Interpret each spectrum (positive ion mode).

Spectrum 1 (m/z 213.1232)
70.0654:21[C4H8N+] 81.0449:7[C4H5N2+] 84.0808:17[C5H10N+] 122.0712:7 123.0916:51[C7H11N2+ (C3H6O3 lost)] 156.9747:12 174.9854:6 182.9904:7 195.1123:17[C10H15N2O2+ (H2O lost)] 213.1232:100[precursor]
Result: Composition C10H17N2O3+; not identified further. Observed at 0.3 min.
Possible structures for C10H16N2O3 [M+H]+ (probability): Pro-Pro, O=C(O)C1CCCN1C(=O)C1CCCN1: 0.35 | something else: 0.65

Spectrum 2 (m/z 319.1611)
70.0654:48[C4H8N+] 84.0809:16[C5H10N+] 116.0706:30[C5H10NO2+] 158.0925:16[C6H12N3O2+] 175.1189:18[C6H15N4O2+] 204.0977:31[C7H14N3O4+] 274.1401:10[C11H20N3O5+ (CH3NO lost)] 300.1434:23[C12H20N4O5+•] 301.1492:30[C12H21N4O5+ (H2O lost)] 319.1610:100[precursor]
Result: C12H23N4O6+; most likely C12H22N4O6 as [M+H]+. No structure assigned. Likely class: Carboxylic acids and derivatives. Observed at 0.3 min.
Possible structures for C12H22N4O6 [M+H]+ (probability): Imidazolone A, NC(CCCN=C1NC(=O)C(CC(O)C(O)CO)N1)C(=O)O: 0.32 | NC1=NC(CC(O)C(O)CO)C(=O)N1CCCC(N)C(=O)O: 0.09 | N=C1NC(=O)C(CC(O)C(O)CO)N1CCCC(N)C(=O)O: 0.07 | CC1(O)NC(=NCCCC(N)C(=O)O)NC(C)(C(=O)O)C1O: 0.04 | something else: 0.48

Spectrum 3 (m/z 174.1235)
57.0451:12[C2H5N2+] 71.0606:16[C3H7N2+] 86.0601:5[C4H8NO+ (C3H8N2O lost)] 87.0440:25[C4H7O2+ (C3H9N3 lost)] 88.0869:3[C3H10N3+ (C4H6O2 lost)] 104.0705:14[C4H10NO2+ (C3H6N2 lost)] 125.0708:2[C6H9N2O+ (CH7NO lost)] 128.1067:2 143.0814:5[C6H11N2O2+ (CH5N lost)] 174.1237:100[precursor]
Result: C7H16N3O2+; most likely C7H15N3O2 as [M+H]+. No structure assigned. Likely class: Carboxylic acids and derivatives. Observed at 0.4 min.
Possible structures for C7H15N3O2 [M+H]+ (probability): CN=C(NC)NCCCC(=O)O (in silico): 0.21 | something else: 0.79

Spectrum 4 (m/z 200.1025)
84.0808:27[C5H10N+] 87.0441:18[C4H7O2+] 114.0661:52[C4H8N3O+ (C4H6O2 lost)] 131.0190:13 154.0350:27 154.0971:44[C7H12N3O+ (CH2O2 lost)] 177.0243:19 182.0296:12 182.0926:63[C8H12N3O2+ (H2O lost)] 200.1028:100[precursor]
Result: C8H14N3O3+; most likely C8H13N3O3 as [M+H]+. No structure assigned. Observed at 0.4 min.

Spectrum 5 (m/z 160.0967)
60.0812:23[C3H10N+] 72.9374:26 98.0600:73[C5H8NO+ (C2H6O2 lost)] 101.0597:56[C5H9O2+ (C2H5NO lost)] 113.9636:49 114.0549:53[C5H8NO2+ (C2H6O lost)] 114.1277:32 131.9742:18 142.0862:100[C7H12NO2+ (H2O lost)] 160.0963:31[precursor]
Result: C7H14NO3+; most likely C7H13NO3 as [M+H]+. No structure assigned. Observed at 0.4 min.
Possible structures for C7H13NO3 [M+H]+ (probability): 1-(2,3-dihydroxypropyl)pyrrolidin-2-one, O=C1CCCN1CC(O)CO (in silico): 0.12 | something else: 0.88

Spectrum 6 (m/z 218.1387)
70.0654:17[C4H8N+] 72.0811:43[C4H10N+] 84.0808:38[C5H10N+] 101.0597:45[C5H9O2+] 172.0972:14[C8H14NO3+ (C2H6O lost)] 172.1333:17[C9H18NO2+ (CH2O2 lost)] 174.1022:27 182.1182:15[C10H16NO2+ (2 H2O lost)] 200.0916:15 218.1381:100[precursor]
Result: Composition C10H20NO4+; not identified further. Observed at 0.4 min.

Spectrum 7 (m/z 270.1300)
55.0547:20[C4H7+] 84.0809:64[C5H10N+] 101.0596:32[C5H9O2+] 122.0712:58 152.0706:35[C8H10NO2+] 170.0809:27[C8H12NO3+] 211.1078:55 252.1219:29[C11H19NNaO4+ (H2O lost)] 253.1541:30 270.1314:100[precursor]
Result: Composition C11H21NNaO5+; not identified further. Another ion of the same compound would help confirm this. Observed at 0.4 min.

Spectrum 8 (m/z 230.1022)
70.0654:72[C4H8N+] 81.0336:69[C5H5O+] 84.0808:46[C5H10N+] 86.0601:29[C4H8NO+] 98.0599:23[C5H8NO+] 100.0756:100[C5H10NO+] 140.0704:28[C7H10NO2+ (C3H6O3 lost)] 182.0808:21[C9H12NO3+ (CH4O2 lost)] 184.1091:32 211.1067:23
Result: Composition C10H16NO5+; not identified further. Observed at 0.4 min.

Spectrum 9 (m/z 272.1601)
70.0654:10[C4H8N+] 84.0809:24[C5H10N+] 84.9598:10 100.0758:10[C5H10NO+] 116.0705:10[C5H10NO2+] 126.0913:16[C7H12NO+] 133.0315:11 171.0764:17[C7H11N2O3+] 178.0977:15[C9H12N3O+ (C3H10O3 lost)] 272.1601:100[precursor]
Result: Tentative composition C12H22N3O4+. Observed at 0.6 min.

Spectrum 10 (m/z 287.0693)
70.0655:5[C4H8N+] 84.0809:13[C5H10N+] 98.0598:11[C5H8NO+] 126.0550:12[C6H8NO2+] 138.0371:27[C7H8NS+] 184.0428:100[C8H10NO2S+] 229.0642:6[C9H13N2O3S+ (C2H2O2 lost)] 241.0645:18[C10H13N2O3S+ (CH2O2 lost)] 259.0749:36[C10H15N2O4S+ (CO lost)] 287.0698:56[precursor]
Result: Composition C11H15N2O5S+; not identified further. Observed at 0.6 min.

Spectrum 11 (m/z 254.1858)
84.0809:34[C5H10N+] 101.0595:29[C5H9O2+] 136.0753:22[C8H10NO+] 154.0867:21[C8H12NO2+] 177.1393:21[C11H17N2+ (C2H7NO2 lost)] 208.0973:22 218.1648:32[C13H20N3+ (2 H2O lost)] 236.0899:26 237.1594:46[C13H21N2O2+ (NH3 lost)] 254.1860:100[precursor]
Result: Composition C13H24N3O2+; not identified further. Observed at 0.6 min.

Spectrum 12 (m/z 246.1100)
70.0654:20[C4H8N+] 83.0494:9[C5H7O+] 84.0809:9[C5H10N+] 86.0965:28 100.0758:19[C5H10NO+] 121.0648:100[C8H9O+] 126.0550:53[C6H8NO2+] 132.1019:17 228.1225:14 246.1115:26[precursor]
Result: Composition C14H16NO3+; not identified further. Observed at 0.7 min.

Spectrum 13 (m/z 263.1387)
70.0654:71[C4H8N+] 84.0811:7[C5H10N+] 86.0965:5[C5H12N+] 136.1000:21[C8H12N2+•] 137.1079:28[C8H13N2+] 143.1365:5 163.0869:7[C9H11N2O+] 206.1531:7 263.1392:100[precursor]
Result: C14H19N2O3+; most likely C14H18N2O3 as [M+H]+. No structure assigned. Observed at 1.2 min.

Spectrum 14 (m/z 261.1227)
55.0549:7[C4H7+] 84.9594:7 86.0966:9[C5H12N+] 130.0493:7[C5H8NO3+] 132.0802:9[C9H10N+] 146.0597:36[C9H8NO+] 161.0710:69[C9H9N2O+] 188.0709:49[C11H10NO2+ (C3H7NO lost)] 237.9096:29 261.1240:100[precursor]
Result: Composition C14H17N2O3+; not identified further. Observed at 1.3 min.

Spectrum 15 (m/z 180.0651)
70.9419:8 80.0496:11[C5H6N+] 106.0651:14[C7H8N+ (C2H2O3 lost)] 108.0443:100[C6H6NO+ (C3H4O2 lost)] 116.9714:11 120.0808:71 134.0598:32[C8H8NO+ (CH2O2 lost)] 152.0708:43[C8H10NO2+ (CO lost)] 152.1065:14 180.0659:24[precursor]
Result: Composition C9H10NO3+; not identified further. Observed at 1.3 min.
Possible structures (probability): 2-[2-formyl-5-(hydroxymethyl)pyrrol-1-yl]propanoic acid, CC(C(=O)O)n1c(C=O)ccc1CO as [M+H-H2O]+ (in silico): 0.12 | CC1C(=O)OCc2ccc(C=O)n21 as [M+H]+: 0.08 | something else: 0.80

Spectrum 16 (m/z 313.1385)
192.1015:36[C11H14NO2+] 208.0964:49[C11H14NO3+] 217.0964:20[C12H13N2O2+ (C2H8O4 lost)] 218.0809:46[C12H12NO3+ (C2H9NO3 lost)] 235.1084:28[C12H15N2O3+ (C2H6O3 lost)] 236.0916:98[C12H14NO4+ (C2H7NO2 lost)] 250.1076:25[C13H16NO4+ (CH5NO2 lost)] 253.1174:19[C12H17N2O4+ (C2H4O2 lost)] 260.0916:100[C14H14NO4+ (2 H2O + NH3 lost)] 278.1018:94[C14H16NO5+ (H2O + NH3 lost)]
Result: C14H21N2O6+; most likely C14H20N2O6 as [M+H]+. No structure assigned. Observed at 1.5 min.

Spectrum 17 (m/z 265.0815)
72.0811:7 84.0809:6 164.0710:27[C9H10NO2+] 177.0660:26[C9H9N2O2+ (C3H4O3 lost)] 208.8833:7 219.0767:8[C11H11N2O3+ (CH2O2 lost)] 221.0559:55[C10H9N2O4+ (C2H4O lost)] 237.9092:7 247.0712:100[C12H11N2O4+ (H2O lost)] 265.0811:88[precursor]
Result: Tentative composition C12H13N2O5+. Observed at 2.0 min.

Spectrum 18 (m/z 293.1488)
55.0546:2[C4H7+] 84.0811:2[C5H10N+] 89.0419:2 101.0596:2[C5H9O2+] 179.1203:2 206.1178:9[C12H16NO2+ (C3H5NO2 lost)] 207.1133:2[C11H15N2O2+ (C4H6O2 lost)] 247.1440:27[C14H19N2O2+ (CH2O2 lost)] 275.1376:2[C15H19N2O3+ (H2O lost)] 293.1492:100[precursor]
Result: C15H21N2O4+; most likely C15H20N2O4 as [M+H]+. No structure assigned. Observed at 2.1 min.

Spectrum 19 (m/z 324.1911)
84.0807:10[C5H10N+] 86.0964:5[C5H12N+] 121.0756:25[C7H9N2+] 147.0916:32[C9H11N2+] 149.0708:20[C8H9N2O+] 165.1022:58[C9H13N2O+] 210.1242:24[C10H16N3O2+] 211.1069:8[C10H15N2O3+] 280.1648:11[C14H22N3O3+ (C2H4O lost)] 324.1911:100[precursor]
Result: C16H26N3O4+; most likely C16H25N3O4 as [M+H]+. No structure assigned. Likely class: Carboxylic acids and derivatives. Observed at 2.2 min.

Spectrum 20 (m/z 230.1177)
70.0655:5[C4H8N+] 84.9599:12 105.0698:100[C8H9+] 130.0649:6[C9H8N+] 158.0962:36[C11H12N+ (C3H4O2 lost)] 170.1175:17 188.0704:15[C11H10NO2+ (C3H6 lost)] 188.1274:6 192.9106:15 230.1174:26[precursor]
Result: Composition C14H16NO2+; not identified further. Observed at 2.2 min.

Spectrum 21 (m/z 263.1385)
70.0654:100[C4H8N+] 84.0811:4 116.0709:15[C5H10NO2+] 120.0809:4 136.0755:3 163.0872:4[C9H11N2O+] 164.0711:12[C9H10NO2+ (C5H9NO lost)] 244.1090:3 245.1297:4 263.1399:47[precursor]
Result: Composition C14H19N2O3+; not identified further. Observed at 2.3 min.

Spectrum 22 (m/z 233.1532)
119.0858:23[C9H11+] 131.0859:18[C10H11+] 133.1012:29[C10H13+] 135.0807:21[C9H11O+ (C6H10O lost)] 146.0601:63 173.1325:100[C13H17+ (C2H4O2 lost)] 187.1486:19[C14H19+ (CH2O2 lost)] 192.0659:19 215.1425:29[C15H19O+ (H2O lost)] 233.1548:92[precursor]
Result: Composition C15H21O2+; not identified further. Observed at 2.4 min.

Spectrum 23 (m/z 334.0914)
55.0547:6[C4H7+] 84.0809:33[C5H10N+] 127.0389:100[C6H7O3+] 162.0549:65[C9H8NO2+] 190.0499:22[C10H8NO3+] 208.0605:34[C10H10NO4+] 234.1232:6 235.1077:28 288.0872:11[C15H14NO5+ (CH2O2 lost)] 288.1715:11
Result: Best formula C16H15NO7 as [M+H]+; not identified further. Observed at 2.4 min.

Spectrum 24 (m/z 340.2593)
84.0810:25[C5H10N+] 96.0806:40[C6H10N+] 101.0598:30[C5H9O2+] 114.0914:31[C6H12NO+] 180.1021:46[C10H14NO2+] 209.1644:49[C12H21N2O+] 222.1127:24 227.1759:28[C12H23N2O2+] 322.2486:100[C18H32N3O2+ (H2O lost)] 340.2585:91[precursor]
Result: Composition C18H34N3O3+; not identified further. Observed at 2.4 min.

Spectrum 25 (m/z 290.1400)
55.0547:17[C4H7+] 83.0492:8[C5H7O+] 84.0808:9[C5H10N+] 101.0598:23[C5H9O2+] 190.0862:65[C11H12NO2+] 248.8992:2 290.1377:100[precursor]
Result: Composition C16H20NO4+; not identified further. Observed at 2.5 min.

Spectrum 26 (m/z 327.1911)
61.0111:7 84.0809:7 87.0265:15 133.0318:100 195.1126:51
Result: Unknown. Observed at 2.6 min.

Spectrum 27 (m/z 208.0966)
55.0547:40[C4H7+] 80.0495:22[C5H6N+] 84.9598:26 101.0597:66[C5H9O2+] 108.0443:100[C6H6NO+] 120.0807:45[C8H10N+ (C3H4O3 lost)] 122.0599:37[C7H8NO+ (C4H6O2 lost)] 150.0913:27[C9H12NO+ (C2H2O2 lost)] 162.0912:21[C10H12NO+ (CH2O2 lost)] 180.1019:43[C10H14NO2+ (CO lost)]
Result: Composition C11H14NO3+; not identified further. Observed at 2.6 min.
Possible structures (probability): 5-[2-formyl-5-(hydroxymethyl)pyrrol-1-yl]pentanoic acid, O=Cc1ccc(CO)n1CCCCC(=O)O as [M+H-H2O]+ (in silico): 0.06 | CC(C)C1C(=O)OCc2ccc(C=O)n21 as [M+H]+: 0.06 | CC(CC(=O)O)Cn1c(C=O)ccc1CO as [M+H-H2O]+ (in silico): 0.03 | something else: 0.85

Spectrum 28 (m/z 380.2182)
74.0604:6[C3H8NO+] 86.0965:19[C5H12N+] 101.0711:14[C4H9N2O+] 120.0809:6[C8H10N+] 142.1228:6[C8H16NO+] 166.0862:4 187.1442:100[C9H19N2O2+] 215.1395:14[C10H19N2O3+]
Result: C19H30N3O5+; most likely C19H29N3O5 as [M+H]+. No structure assigned. Observed at 2.8 min.
Possible structures for C19H29N3O5 [M+H]+ (probability): Thr-Ile-Phe, CCC(C)C(NC(=O)C(N)C(C)O)C(=O)NC(Cc1ccccc1)C(=O)O: 0.44 | Thr-Leu-Phe, CC(C)CC(NC(=O)C(N)C(C)O)C(=O)NC(Cc1ccccc1)C(=O)O: 0.07 | something else: 0.49

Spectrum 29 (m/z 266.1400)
87.0442:5[C4H7O2+] 100.0758:100[C5H10NO+] 107.0492:32[C7H7O+] 118.0863:44[C5H12NO2+] 165.1025:37 207.1129:23 225.1247:10 248.1288:3 266.1402:10[precursor]
Result: Composition C14H20NO4+; not identified further. Observed at 2.8 min.

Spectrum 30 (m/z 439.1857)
72.0810:33[C4H10N+] 201.0544:100[C12H9O3+] 202.0575:5 256.0603:63[C14H10NO4+] 291.0649:8[C18H11O4+] 298.1066:22[C17H16NO4+] 323.0909:35[C19H15O5+] 422.1591:34[C24H24NO6+ (NH3 lost)] 423.1634:5 439.1861:73[precursor]
Result: Tentative composition C24H27N2O6+. Observed at 3.0 min.

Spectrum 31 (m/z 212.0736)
94.0654:15[C6H8N+] 108.0809:4[C7H10N+] 120.0807:40[C8H10N+ (C2H4O2S lost)] 134.0968:13[C9H12N+ (CH2O2S lost)] 152.0709:4[C8H10NO2+ (C2H4S lost)] 164.0703:71[C9H10NO2+ (CH4S lost)] 166.0686:28[C9H12NS+ (CH2O2 lost)] 178.0862:28[C10H12NO2+ (H2S lost)] 194.1178:5 212.0737:100[precursor]
Result: Tentative composition C10H14NO2S+. Observed at 3.0 min.

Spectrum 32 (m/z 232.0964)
79.0542:5[C6H7+] 84.9596:6 86.0963:4 91.0541:7[C7H7+] 119.0853:7[C9H11+] 143.0847:4[C11H11+ (C2H3NO3 lost)] 157.1016:5[C12H13+ (CHNO3 lost)] 185.1317:18 186.0913:100[C12H12NO+ (CH2O2 lost)] 189.1267:5
Result: Tentative composition C13H14NO3+. Observed at 3.0 min.

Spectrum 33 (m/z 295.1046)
55.0549:9[C4H7+] 84.0809:3[C5H10N+] 101.0600:8[C5H9O2+] 178.0856:4[C10H12NO2+] 195.0920:27[C13H11N2+] 214.9801:2 259.1447:15 276.1235:3 295.1059:100[precursor]
Result: Composition C15H16N2NaO3+; not identified further. Another ion of the same compound would help confirm this. Observed at 3.1 min.

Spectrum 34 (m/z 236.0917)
55.0547:5[C4H7+] 83.0494:7[C5H7O+] 100.0754:7[C5H10NO+] 108.0446:7[C6H6NO+] 136.0391:8[C7H6NO2+] 180.1015:8[C10H14NO2+ (C2O2 lost)] 208.0966:28[C11H14NO3+ (CO lost)] 218.0801:7[C12H12NO3+ (H2O lost)] 236.0913:100[precursor]
Result: Composition C12H14NO4+; not identified further. Observed at 3.1 min.
Possible structures for C12H13NO4 [M+H]+ (probability): 5-(cyclobutanecarbonylamino)-2-hydroxybenzoic acid, O=C(O)c1cc(NC(=O)C2CCC2)ccc1O: 0.14 | 2-hydroxy-5-(3-methylbut-2-enoylamino)benzoic acid, CC(C)=CC(=O)Nc1ccc(O)c(C(=O)O)c1: 0.06 | 2-hydroxy-5-(pent-4-enoylamino)benzoic acid, C=CCCC(=O)Nc1ccc(O)c(C(=O)O)c1: 0.04 | 3-oxo-2-propan-2-yl-4H-1,4-benzoxazine-6-carboxylic acid, CC(C)C1Oc2ccc(C(=O)O)cc2NC1=O: 0.04 | something else: 0.72

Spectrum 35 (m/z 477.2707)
70.0654:6[C4H8N+] 86.0966:11[C5H12N+] 101.0709:10[C4H9N2O+] 116.0705:70[C5H10NO2+] 120.0806:73[C8H10N+] 143.1178:4[C7H15N2O+] 187.1440:100[C9H19N2O2+] 215.1391:59[C10H19N2O3+] 263.1382:60[C14H19N2O3+] 264.1418:5
Result: C24H37N4O6+; most likely C24H36N4O6 as [M+H]+. No structure assigned. Likely class: Polypeptides. Observed at 3.1 min.
Possible structures for C24H36N4O6 [M+H]+ (probability): CCC(C)C(NC(=O)C(N)C(C)O)C(=O)NC(Cc1ccccc1)C(=O)N1CCCC1C(=O)O (in silico): 0.13 | CC(C)CC(NC(=O)C(N)C(C)O)C(=O)NC(Cc1ccccc1)C(=O)N1CCCC1C(=O)O (in silico): 0.08 | something else: 0.79

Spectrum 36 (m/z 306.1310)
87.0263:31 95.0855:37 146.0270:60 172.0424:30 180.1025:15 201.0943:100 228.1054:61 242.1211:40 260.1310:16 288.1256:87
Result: Unknown. Observed at 3.1 min.

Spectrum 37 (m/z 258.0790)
61.0112:8[C2H5S+] 84.0811:4[C5H10N+] 122.0605:23[C7H8NO+] 133.0317:53[C5H9O2S+] 140.0688:9 164.0712:9[C9H10NO2+ (C2H6O2S lost)] 170.0641:6[C8H12NOS+ (C3H4O3 lost)] 212.0734:6[C10H14NO2S+ (CH2O2 lost)] 216.0690:100[C9H14NO3S+ (C2H2O lost)] 258.0793:31[precursor]
Result: Formula C11H15NO4S ([M+H]+), rings plus double bonds: 5. No structure assigned. Observed at 3.1 min.

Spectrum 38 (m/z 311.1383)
55.0548:15[C4H7+] 101.0601:9[C5H9O2+] 107.0496:18[C7H7O+] 211.0864:75[C13H11N2O+] 237.0912:5[C16H13O2+ (C2H6N2O lost)] 247.0745:46[C17H11O2+ (CH8N2O lost)] 265.0858:34[C17H13O3+ (CH6N2 lost)] 269.0820:6 293.0827:8 311.1383:100[precursor]
Result: Formula C18H18N2O3 ([M+H]+), rings plus double bonds: 11. No structure assigned. Observed at 3.1 min.

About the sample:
Organism or sample type: Rattus norvegicus
Mass spectrometer: Q Exactive
Preparation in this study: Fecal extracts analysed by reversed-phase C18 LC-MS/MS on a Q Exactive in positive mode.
Sample: material: feces; treatment: prebiotic diet
Study: ONR Primary - Rat - fecal
Tags: ONR, Stool, metabolomics, sleep, GNPS
